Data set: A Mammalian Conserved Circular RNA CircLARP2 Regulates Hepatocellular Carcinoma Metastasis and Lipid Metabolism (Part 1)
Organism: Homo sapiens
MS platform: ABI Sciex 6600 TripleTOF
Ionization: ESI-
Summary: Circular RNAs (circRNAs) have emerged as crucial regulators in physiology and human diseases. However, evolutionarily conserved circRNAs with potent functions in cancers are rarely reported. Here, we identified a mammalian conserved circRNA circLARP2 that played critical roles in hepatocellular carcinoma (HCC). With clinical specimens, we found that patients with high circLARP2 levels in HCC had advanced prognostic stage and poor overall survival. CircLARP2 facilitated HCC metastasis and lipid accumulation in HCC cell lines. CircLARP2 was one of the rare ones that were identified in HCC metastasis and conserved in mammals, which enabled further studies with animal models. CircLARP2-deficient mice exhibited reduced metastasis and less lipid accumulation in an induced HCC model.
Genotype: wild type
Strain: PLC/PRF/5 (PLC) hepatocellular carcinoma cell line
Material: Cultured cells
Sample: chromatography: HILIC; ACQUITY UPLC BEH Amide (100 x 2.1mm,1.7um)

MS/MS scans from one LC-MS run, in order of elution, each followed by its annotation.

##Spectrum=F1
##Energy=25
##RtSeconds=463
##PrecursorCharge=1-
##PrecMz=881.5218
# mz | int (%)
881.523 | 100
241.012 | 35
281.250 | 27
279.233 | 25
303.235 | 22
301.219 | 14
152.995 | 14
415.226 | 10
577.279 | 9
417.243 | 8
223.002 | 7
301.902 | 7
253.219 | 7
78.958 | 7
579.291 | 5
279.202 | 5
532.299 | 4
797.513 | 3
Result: [M-H]- of PI 38:6, C47H79O13P (rule-based lipid annotation).
Annotated peaks: 881.523 precursor; 577.279 C27H46O11P-; 532.299 C30H45O6P-•; 417.243 C21H38O6P-; 415.226 C21H36O6P-; 303.235 C20H31O2-; 301.219 C20H29O2-; 281.250 C18H33O2-; 279.233 C18H31O2-; 253.219 C16H29O2-; 241.012 C6H10O8P-; 223.002 C6H8O7P-

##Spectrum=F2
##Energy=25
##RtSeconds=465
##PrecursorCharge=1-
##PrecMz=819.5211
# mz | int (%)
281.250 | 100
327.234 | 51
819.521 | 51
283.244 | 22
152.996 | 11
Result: phosphatidylglycerol (or its isomer BMP); PG 18:1_22:6; C46H77O10P; [M-H]-.
Annotated peaks: 819.521 precursor; 327.234 C22H31O2-; 283.244 C21H31-; 281.250 C18H33O2-; 152.996 C3H6O5P-

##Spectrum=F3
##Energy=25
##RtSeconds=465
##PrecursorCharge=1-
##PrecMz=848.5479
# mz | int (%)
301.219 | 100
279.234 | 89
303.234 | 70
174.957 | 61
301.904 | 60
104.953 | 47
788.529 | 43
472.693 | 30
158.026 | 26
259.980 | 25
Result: Lipid: PC 18:2_20:5 (C46H78NO8P, [M+HCOO]-). Chain lengths come from the fragments; sn-positions and double-bond positions are open.
Annotated peaks: 303.234 C20H31O2-; 301.219 C20H29O2-; 279.234 C18H31O2-

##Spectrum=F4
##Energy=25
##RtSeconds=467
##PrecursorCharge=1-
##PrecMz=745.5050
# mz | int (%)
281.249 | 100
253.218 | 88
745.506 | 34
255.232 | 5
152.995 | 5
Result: Lipid: PG 16:1_18:1 (C40H75O10P, [M-H]-).
Annotated peaks: 745.506 precursor; 281.249 C18H33O2-; 253.218 C16H29O2-; 152.995 C3H6O5P-

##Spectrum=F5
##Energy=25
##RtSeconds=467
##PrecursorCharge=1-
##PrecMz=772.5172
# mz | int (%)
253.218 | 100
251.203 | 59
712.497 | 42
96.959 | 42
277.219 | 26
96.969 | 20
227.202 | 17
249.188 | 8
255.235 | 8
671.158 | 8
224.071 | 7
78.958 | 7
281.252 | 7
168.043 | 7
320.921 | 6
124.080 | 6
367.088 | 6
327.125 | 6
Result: phosphatidylcholine; PC 16:1_16:2; C40H74NO8P; [M+HCOO]-.
Annotated peaks: 327.125 C19H19O5-; 277.219 C18H29O2-; 253.218 C16H29O2-; 251.203 C16H27O2-; 227.202 C14H27O2-; 224.071 C7H15NO5P-; 168.043 C4H11NO4P-

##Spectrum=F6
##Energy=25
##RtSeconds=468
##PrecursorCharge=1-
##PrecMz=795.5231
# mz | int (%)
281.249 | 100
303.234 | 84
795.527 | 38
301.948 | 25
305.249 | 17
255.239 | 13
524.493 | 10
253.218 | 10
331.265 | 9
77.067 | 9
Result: Best ion formula, uncertain: C44H76O10P-.
Annotated peaks: 795.527 precursor; 331.265 C22H35O2-; 305.249 C20H33O2-; 303.234 C20H31O2-; 281.249 C18H33O2-; 253.218 C16H29O2-

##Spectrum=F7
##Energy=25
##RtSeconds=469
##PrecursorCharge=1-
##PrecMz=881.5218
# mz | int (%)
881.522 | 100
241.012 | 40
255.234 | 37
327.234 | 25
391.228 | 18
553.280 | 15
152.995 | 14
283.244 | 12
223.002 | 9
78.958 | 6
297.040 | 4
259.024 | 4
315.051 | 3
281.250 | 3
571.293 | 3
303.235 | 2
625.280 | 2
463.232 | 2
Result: phosphatidylinositol; PI 16:0_22:6; C47H79O13P; [M-H]-. Chain lengths come from the fragments; sn-positions and double-bond positions are open.
Annotated peaks: 881.522 precursor; 625.280 C31H46O11P-; 571.293 C32H43O9-; 553.280 C25H46O11P-; 463.232 C18H40O11P-; 391.228 C19H36O6P-; 327.234 C22H31O2-; 303.235 C20H31O2-; 297.040 C9H14O9P-; 283.244 C21H31-; 281.250 C18H33O2-; 259.024 C6H12O9P-; 255.234 C16H31O2-; 241.012 C6H10O8P-; 223.002 C6H8O7P-; 152.995 C3H6O5P-

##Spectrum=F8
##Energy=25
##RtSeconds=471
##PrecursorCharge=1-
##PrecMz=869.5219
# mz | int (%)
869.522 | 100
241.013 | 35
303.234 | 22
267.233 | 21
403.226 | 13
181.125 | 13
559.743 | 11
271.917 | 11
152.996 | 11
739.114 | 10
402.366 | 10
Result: Fragments are those of a phosphatidylinositol. Mass fits PI 17:1_20:4, C46H79O13P, as [M-H]-. Double-bond positions are not determined.
Annotated peaks: 869.522 precursor; 403.226 C20H36O6P-; 303.234 C20H31O2-; 267.233 C17H31O2-; 241.013 C6H10O8P-; 152.996 C3H6O5P-

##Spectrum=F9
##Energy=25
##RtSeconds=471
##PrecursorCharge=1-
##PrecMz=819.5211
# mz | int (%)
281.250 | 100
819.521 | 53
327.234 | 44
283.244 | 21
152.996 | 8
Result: [M-H]- of PG 18:1_22:6, C46H77O10P (rule-based lipid annotation).
Annotated peaks: 819.521 precursor; 327.234 C22H31O2-; 283.244 C21H31-; 281.250 C18H33O2-; 152.996 C3H6O5P-

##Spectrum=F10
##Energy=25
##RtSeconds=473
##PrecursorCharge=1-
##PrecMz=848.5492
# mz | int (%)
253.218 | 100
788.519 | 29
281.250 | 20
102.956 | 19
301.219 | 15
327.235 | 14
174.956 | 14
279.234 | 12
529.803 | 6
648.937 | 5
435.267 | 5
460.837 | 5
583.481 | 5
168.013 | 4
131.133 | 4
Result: [M+HCOO]- of PC 38:7, C46H78NO8P. Estimated probability 0.96.
Annotated peaks: 301.219 C20H29O2-; 281.250 C18H33O2-; 279.234 C18H31O2-; 253.218 C16H29O2-

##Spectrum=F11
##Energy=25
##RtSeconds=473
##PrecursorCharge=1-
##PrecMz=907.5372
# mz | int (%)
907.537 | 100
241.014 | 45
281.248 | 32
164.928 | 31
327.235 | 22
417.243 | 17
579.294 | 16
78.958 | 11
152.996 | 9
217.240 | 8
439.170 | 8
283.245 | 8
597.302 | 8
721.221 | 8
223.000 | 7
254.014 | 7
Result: Head-group and chain ions give phosphatidylinositol: PI 18:1_22:6, C49H81O13P, [M-H]-. Chain lengths come from the fragments; sn-positions and double-bond positions are open.
Annotated peaks: 907.537 precursor; 579.294 C27H48O11P-; 439.170 C25H28O5P-; 417.243 C21H38O6P-; 283.245 C21H31-; 241.014 C6H10O8P-; 152.996 C3H6O5P-

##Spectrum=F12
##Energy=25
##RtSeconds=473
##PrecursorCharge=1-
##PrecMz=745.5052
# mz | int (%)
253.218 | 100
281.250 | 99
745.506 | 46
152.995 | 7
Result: Level 3: PG 16:1_18:1 | C40H75O10P | [M-H]-. Chain lengths come from the fragments; sn-positions and double-bond positions are open.
Annotated peaks: 745.506 precursor; 281.250 C18H33O2-; 253.218 C16H29O2-; 152.995 C3H6O5P-

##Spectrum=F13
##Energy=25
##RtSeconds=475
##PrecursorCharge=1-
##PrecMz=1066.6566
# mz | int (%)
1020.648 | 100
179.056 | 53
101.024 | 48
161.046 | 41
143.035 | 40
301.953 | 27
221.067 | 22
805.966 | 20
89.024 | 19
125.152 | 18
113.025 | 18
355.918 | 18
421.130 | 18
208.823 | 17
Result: Ion formula C53H96NO20-; adduct and structure open. Class: Sphingolipids. Estimated probability 0.97.
Annotated peaks: 1020.648 C52H94NO18- (loss of CH2O2); 421.130 C24H21O7-; 221.067 C8H13O7-; 179.056 C6H11O6-; 161.046 C6H9O5-; 143.035 C6H7O4-; 113.025 C5H5O3-; 101.024 C4H5O3-

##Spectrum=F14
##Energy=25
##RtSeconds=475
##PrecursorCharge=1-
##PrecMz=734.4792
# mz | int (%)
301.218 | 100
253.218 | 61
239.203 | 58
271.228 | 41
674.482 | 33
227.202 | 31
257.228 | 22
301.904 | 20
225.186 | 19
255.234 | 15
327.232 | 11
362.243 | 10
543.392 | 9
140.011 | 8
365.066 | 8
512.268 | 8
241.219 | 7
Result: Level 3: PE 16:1_20:5 | C41H70NO8P | [M-H]-.
Annotated peaks: 327.232 C15H36O5P-; 301.218 C20H29O2-; 271.228 C16H31O3-; 257.228 C19H29-; 255.234 C16H31O2-; 253.218 C16H29O2-; 241.219 C15H29O2-; 239.203 C15H27O2-; 227.202 C14H27O2-; 225.186 C14H25O2-

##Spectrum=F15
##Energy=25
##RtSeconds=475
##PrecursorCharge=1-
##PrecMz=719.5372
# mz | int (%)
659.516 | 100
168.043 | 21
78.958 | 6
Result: Level 3: SM 32:1;O2 | C37H75N2O6P | [M+HCOO]-. Sum composition; the individual chains are not resolved.
Annotated peaks: 659.516 C36H72N2O6P- (loss of C2H4O2); 168.043 C4H11NO4P-

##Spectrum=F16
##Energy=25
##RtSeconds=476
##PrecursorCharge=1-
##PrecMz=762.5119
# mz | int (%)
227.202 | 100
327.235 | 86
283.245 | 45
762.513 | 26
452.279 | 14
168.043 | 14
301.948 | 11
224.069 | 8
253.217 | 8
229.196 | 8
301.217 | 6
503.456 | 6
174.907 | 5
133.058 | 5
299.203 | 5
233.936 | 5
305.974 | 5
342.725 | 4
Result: Likely formula C43H74NO8P ([M-H]-, ion C43H73NO8P-). Class: Glycerophospholipids. Estimated probability 0.98.
Ranked candidates for C43H74NO8P [M-H]-: CCC=CCC=CCC=CCC=CCC=CCC=CCCC(=O)OC(COC(=O)CCCCCCCCCCCCC)COP(=O)(O)OCCN(C)C, p=0.17; CCC=CCC=CCC=CCC=CCC=CCC=CCCC(=O)OCC(COP(=O)(O)OCCN(C)C)OC(=O)CCCCCCCCCCCCC, p=0.15; other, p=0.68
Annotated peaks: 762.513 precursor; 452.279 C21H43NO7P-; 327.235 C22H31O2-; 301.217 C20H29O2-; 299.203 C20H27O2-; 283.245 C21H31-; 253.217 C16H29O2-; 229.196 C17H25-; 227.202 C14H27O2-; 168.043 C4H11NO4P-

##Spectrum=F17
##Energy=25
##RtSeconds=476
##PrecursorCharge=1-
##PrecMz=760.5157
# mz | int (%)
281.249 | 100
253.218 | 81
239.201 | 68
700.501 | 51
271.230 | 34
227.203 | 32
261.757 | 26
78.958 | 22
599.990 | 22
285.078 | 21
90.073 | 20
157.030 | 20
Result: Likely formula C39H74NO8P ([M+HCOO]-, ion C40H75NO10P-). Class: Glycerophospholipids. Estimated probability 0.94.
Annotated peaks: 285.078 C16H13O5-; 281.249 C18H33O2-; 253.218 C16H29O2-; 227.203 C14H27O2-; 78.958 O3P-

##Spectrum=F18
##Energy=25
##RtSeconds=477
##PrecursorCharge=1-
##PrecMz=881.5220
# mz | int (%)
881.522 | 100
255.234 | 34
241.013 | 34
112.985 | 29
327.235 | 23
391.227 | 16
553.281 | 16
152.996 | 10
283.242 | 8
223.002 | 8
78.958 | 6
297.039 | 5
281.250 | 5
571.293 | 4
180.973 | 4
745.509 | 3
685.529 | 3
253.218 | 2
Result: phosphatidylinositol; PI 16:0_22:6; C47H79O13P; [M-H]-.
Annotated peaks: 881.522 precursor; 685.529 C39H73O9- (loss of C8H5O4P); 571.293 C32H43O9-; 553.281 C25H46O11P-; 391.227 C19H36O6P-; 327.235 C22H31O2-; 297.039 C9H14O9P-; 281.250 C18H33O2-; 255.234 C16H31O2-; 253.218 C16H29O2-; 241.013 C6H10O8P-; 223.002 C6H8O7P-; 152.996 C3H6O5P-

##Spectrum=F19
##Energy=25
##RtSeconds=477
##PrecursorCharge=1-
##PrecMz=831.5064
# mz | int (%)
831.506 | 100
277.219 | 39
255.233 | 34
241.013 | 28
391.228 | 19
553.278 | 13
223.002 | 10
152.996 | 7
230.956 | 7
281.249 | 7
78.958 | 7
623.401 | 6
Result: phosphatidylinositol; PI 16:0_18:3; C43H77O13P; [M-H]-.
Annotated peaks: 831.506 precursor; 391.228 C19H36O6P-; 281.249 C18H33O2-; 277.219 C18H29O2-; 241.013 C6H10O8P-; 230.956 C3H4O10P-; 223.002 C6H8O7P-; 152.996 C3H6O5P-

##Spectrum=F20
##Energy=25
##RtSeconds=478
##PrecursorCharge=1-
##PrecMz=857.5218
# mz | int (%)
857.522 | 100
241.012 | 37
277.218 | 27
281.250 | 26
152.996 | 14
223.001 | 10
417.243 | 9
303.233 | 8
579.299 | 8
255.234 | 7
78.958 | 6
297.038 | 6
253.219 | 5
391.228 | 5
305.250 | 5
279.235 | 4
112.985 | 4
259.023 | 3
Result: Level 3: PI 18:1_18:3 | C45H79O13P | [M-H]-.
Annotated peaks: 857.522 precursor; 417.243 C21H38O6P-; 391.228 C26H31O3-; 305.250 C20H33O2-; 303.233 C20H31O2-; 297.038 C9H14O9P-; 281.250 C18H33O2-; 279.235 C18H31O2-; 277.218 C18H29O2-; 259.023 C6H12O9P-; 255.234 C16H31O2-; 253.219 C16H29O2-; 241.012 C6H10O8P-; 223.001 C6H8O7P-; 152.996 C3H6O5P-

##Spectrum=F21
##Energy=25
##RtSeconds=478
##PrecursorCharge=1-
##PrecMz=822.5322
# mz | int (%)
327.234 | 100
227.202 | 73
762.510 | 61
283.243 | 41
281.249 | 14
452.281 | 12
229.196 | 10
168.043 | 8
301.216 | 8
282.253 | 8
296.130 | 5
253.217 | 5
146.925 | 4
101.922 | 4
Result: Fragments are those of a phosphatidylcholine. Mass fits PC 14:0_22:6, C44H76NO8P, as [M+HCOO]-.
Annotated peaks: 762.510 C43H73NO8P- (loss of C2H4O2); 452.281 C28H38NO4-; 327.234 C22H31O2-; 296.130 C18H18NO3-; 283.243 C21H31-; 281.249 C18H33O2-; 253.217 C16H29O2-; 229.196 C17H25-; 227.202 C14H27O2-; 168.043 C4H11NO4P-

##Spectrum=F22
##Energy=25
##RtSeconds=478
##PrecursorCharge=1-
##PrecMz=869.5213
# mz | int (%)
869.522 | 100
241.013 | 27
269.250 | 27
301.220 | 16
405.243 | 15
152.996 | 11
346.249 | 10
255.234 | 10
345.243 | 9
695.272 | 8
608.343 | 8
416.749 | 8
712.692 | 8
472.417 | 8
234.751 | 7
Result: [M-H]- of PI 17:0_20:5, C46H79O13P (rule-based lipid annotation). Double-bond positions are not determined.
Annotated peaks: 869.522 precursor; 405.243 C20H38O6P-; 269.250 C17H33O2-; 255.234 C16H31O2-; 241.013 C6H10O8P-; 152.996 C3H6O5P-

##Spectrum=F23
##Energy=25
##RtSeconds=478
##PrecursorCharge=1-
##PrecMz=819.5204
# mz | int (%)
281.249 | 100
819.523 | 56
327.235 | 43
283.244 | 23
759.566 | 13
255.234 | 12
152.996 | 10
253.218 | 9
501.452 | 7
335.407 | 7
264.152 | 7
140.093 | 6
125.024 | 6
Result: Fragments are those of a phosphatidylglycerol (or its isomer BMP). Mass fits PG 18:1_22:6, C46H77O10P, as [M-H]-. Double-bond positions are not determined.
Annotated peaks: 819.523 precursor; 501.452 C30H61O5-; 283.244 C21H31-; 281.249 C18H33O2-; 255.234 C16H31O2-; 253.218 C16H29O2-; 152.996 C3H6O5P-

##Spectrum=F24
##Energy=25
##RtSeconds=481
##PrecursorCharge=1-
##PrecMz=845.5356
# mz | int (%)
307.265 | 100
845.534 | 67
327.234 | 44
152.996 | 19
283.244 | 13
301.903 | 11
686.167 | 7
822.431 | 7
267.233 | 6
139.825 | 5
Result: [M-H]- of PG 20:2_22:6, C48H79O10P (rule-based lipid annotation).
Annotated peaks: 845.534 precursor; 327.234 C22H31O2-; 307.265 C20H35O2-; 283.244 C21H31-; 152.996 C3H6O5P-

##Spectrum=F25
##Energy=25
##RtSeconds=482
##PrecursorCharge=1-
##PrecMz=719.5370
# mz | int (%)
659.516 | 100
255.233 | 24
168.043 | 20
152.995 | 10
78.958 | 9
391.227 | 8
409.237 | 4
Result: [M+HCOO]- of SM 32:1;O2, C37H75N2O6P (rule-based lipid annotation).
Annotated peaks: 659.516 C36H72N2O6P- (loss of C2H4O2); 409.237 C19H38O7P-; 391.227 C19H36O6P-; 255.233 C16H31O2-; 168.043 C4H11NO4P-

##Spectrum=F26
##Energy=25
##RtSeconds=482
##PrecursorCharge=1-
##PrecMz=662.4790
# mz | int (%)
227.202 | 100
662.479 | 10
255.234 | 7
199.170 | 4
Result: Ion formula C35H69NO8P-; adduct and structure open. Class: Glycerophospholipids. Estimated probability 1.00.
Annotated peaks: 662.479 precursor; 255.234 C16H31O2-; 227.202 C14H27O2-; 199.170 C12H23O2-

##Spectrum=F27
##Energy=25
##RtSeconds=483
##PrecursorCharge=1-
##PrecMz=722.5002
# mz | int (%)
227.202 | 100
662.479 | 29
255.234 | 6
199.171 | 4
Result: Level 3: PC 14:0_14:0 | C36H72NO8P | [M+HCOO]-.
Annotated peaks: 662.479 C35H69NO8P- (loss of C2H4O2); 255.234 C16H31O2-; 227.202 C14H27O2-; 199.171 C12H23O2-

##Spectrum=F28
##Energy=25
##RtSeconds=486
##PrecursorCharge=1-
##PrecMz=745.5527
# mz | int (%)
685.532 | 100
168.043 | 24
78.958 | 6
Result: SM 34:2;O2, C39H77N2O6P, [M+HCOO]-; sphingomyelin by its class-specific fragments.
Annotated peaks: 685.532 C38H74N2O6P- (loss of C2H4O2); 168.043 C4H11NO4P-

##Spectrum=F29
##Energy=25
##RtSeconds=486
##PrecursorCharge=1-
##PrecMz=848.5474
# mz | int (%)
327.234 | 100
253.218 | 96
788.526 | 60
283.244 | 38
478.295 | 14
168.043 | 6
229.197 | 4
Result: Head-group and chain ions give phosphatidylcholine: PC 16:1_22:6, C46H78NO8P, [M+HCOO]-.
Annotated peaks: 788.526 C45H75NO8P- (loss of C2H4O2); 478.295 C23H45NO7P-; 327.234 C22H31O2-; 283.244 C21H31-; 253.218 C16H29O2-; 229.197 C17H25-; 168.043 C4H11NO4P-
